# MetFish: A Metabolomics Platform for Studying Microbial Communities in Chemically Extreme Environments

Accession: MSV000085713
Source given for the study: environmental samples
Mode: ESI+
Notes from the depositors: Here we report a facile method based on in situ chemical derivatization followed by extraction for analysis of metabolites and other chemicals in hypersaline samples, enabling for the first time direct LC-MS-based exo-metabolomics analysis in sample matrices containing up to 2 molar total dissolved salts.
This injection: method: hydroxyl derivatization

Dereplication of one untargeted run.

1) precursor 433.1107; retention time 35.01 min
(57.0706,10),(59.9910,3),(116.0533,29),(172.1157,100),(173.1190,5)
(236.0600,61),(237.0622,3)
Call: Unknown.

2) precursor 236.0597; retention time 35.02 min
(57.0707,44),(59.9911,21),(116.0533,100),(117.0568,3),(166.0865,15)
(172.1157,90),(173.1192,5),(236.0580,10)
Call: Not annotated.

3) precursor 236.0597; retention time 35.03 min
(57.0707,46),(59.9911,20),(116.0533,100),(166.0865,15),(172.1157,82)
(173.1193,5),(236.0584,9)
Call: Not annotated.

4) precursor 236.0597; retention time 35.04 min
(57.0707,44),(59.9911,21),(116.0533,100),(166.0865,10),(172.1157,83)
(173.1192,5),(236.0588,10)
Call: No confident match or formula.

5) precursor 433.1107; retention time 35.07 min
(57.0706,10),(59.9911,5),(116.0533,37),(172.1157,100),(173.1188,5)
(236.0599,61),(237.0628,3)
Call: No annotation.

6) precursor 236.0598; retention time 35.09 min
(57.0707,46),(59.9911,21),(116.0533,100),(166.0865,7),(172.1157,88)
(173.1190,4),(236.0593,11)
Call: Not annotated.

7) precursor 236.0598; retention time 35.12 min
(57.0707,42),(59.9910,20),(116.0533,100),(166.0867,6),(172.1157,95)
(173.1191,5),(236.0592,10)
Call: No confident match or formula.

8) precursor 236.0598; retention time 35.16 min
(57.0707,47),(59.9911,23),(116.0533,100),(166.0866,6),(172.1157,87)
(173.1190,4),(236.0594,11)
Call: Unknown.

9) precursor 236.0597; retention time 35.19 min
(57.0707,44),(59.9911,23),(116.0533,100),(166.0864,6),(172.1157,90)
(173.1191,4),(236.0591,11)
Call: Unknown.

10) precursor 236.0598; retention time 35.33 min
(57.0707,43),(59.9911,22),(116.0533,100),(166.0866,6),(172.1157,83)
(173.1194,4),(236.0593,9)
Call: Not annotated.

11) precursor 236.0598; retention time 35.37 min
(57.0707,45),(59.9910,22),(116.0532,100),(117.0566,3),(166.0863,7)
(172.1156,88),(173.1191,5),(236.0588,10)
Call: Unassigned.

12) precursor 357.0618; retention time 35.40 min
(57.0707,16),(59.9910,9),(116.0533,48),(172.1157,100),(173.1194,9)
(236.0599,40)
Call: Unknown.
